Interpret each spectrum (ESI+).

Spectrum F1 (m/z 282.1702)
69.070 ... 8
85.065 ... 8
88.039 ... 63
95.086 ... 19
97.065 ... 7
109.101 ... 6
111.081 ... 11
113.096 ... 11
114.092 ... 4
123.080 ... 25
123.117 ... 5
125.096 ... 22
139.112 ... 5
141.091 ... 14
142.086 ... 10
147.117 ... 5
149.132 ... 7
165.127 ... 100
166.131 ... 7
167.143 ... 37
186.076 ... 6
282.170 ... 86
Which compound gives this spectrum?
Ion formula C15H24NO4+; adduct and structure open. Class: Carboxylic acids and derivatives. RT = 181 s.
Annotated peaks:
69.070: C5H9+
85.065: C5H9O+
88.039: C3H6NO2+
95.086: C7H11+
97.065: C6H9O+
109.101: C8H13+
111.081: C7H11O+
113.096: C7H13O+
114.092: C6H12NO+
123.080: C8H11O+
123.117: C9H15+
125.096: C8H13O+
139.112: C9H15O+
141.091: C8H13O2+
142.086: C7H12NO2+
147.117: C11H15+
149.132: C11H17+
165.127: C11H17O+
167.143: C11H19O+
186.076: C8H12NO4+
282.170: precursor

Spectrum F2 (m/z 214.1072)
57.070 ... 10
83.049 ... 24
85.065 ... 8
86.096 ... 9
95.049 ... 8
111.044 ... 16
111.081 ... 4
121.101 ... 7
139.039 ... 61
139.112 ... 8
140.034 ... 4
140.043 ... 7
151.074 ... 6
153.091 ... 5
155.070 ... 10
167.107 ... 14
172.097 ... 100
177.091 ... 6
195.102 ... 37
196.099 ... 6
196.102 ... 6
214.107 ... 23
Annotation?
Ion formula C10H16NO4+; adduct and structure open. RT = 181 s.
Annotated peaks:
57.070: C4H9+
83.049: C5H7O+
85.065: C5H9O+
86.096: C5H12N+
95.049: C6H7O+
111.044: C6H7O2+
111.081: C7H11O+
139.039: C7H7O3+
139.112: C9H15O+
140.034: C6H6NO3+
153.091: C9H13O2+
155.070: C8H11O3+
172.097: C8H14NO3+
214.107: precursor

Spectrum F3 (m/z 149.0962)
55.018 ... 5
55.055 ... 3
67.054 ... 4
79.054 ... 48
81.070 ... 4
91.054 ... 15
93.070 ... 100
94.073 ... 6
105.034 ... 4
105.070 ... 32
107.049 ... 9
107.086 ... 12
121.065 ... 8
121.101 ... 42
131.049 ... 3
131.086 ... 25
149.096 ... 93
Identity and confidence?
Ion formula C10H13O+; adduct and structure open. RT = 181 s.
Annotated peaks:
55.018: C3H3O+
67.054: C5H7+
79.054: C6H7+
91.054: C7H7+
93.070: C7H9+
105.034: C7H5O+
105.070: C8H9+
107.049: C7H7O+
107.086: C8H11+
121.065: C8H9O+
131.086: C10H11+
149.096: precursor

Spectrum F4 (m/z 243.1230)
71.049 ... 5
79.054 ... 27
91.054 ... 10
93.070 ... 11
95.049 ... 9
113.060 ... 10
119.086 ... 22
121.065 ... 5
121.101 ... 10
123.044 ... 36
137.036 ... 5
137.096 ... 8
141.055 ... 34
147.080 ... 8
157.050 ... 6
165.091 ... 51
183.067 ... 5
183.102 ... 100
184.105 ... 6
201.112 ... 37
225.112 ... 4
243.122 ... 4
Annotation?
Ion formula C12H19O5+; adduct and structure open. RT = 182 s.
Annotated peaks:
71.049: C4H7O+
79.054: C6H7+
91.054: C7H7+
93.070: C7H9+
95.049: C6H7O+
113.060: C6H9O2+
119.086: C9H11+
121.065: C8H9O+
123.044: C7H7O2+
137.096: C9H13O+
141.055: C7H9O3+
147.080: C10H11O+
157.050: C7H9O4+
165.091: C10H13O2+
183.102: C10H15O3+
201.112: C10H17O4+
243.122: precursor

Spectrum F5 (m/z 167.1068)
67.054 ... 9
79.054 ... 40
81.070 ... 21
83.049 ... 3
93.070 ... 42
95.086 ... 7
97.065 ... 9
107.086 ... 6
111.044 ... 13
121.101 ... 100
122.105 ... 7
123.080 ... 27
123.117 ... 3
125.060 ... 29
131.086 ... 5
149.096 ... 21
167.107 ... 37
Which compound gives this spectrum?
Ion formula C10H15O2+; adduct and structure open. RT = 180 s.
Annotated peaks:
67.054: C5H7+
79.054: C6H7+
81.070: C6H9+
93.070: C7H9+
95.086: C7H11+
97.065: C6H9O+
107.086: C8H11+
111.044: C6H7O2+
123.080: C8H11O+
125.060: C7H9O2+
131.086: C10H11+
149.096: C10H13O+
167.107: precursor

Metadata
Organism or sample type: Alternaria
MS platform: Q Exactive
Material: fungal culture extract
Extract: ethyl acetate
Time: 3 weeks
Method: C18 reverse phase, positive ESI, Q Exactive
Dataset: Chemical and Genetic Fungal Diversity
Tags: LCMS, ALTERNARIA
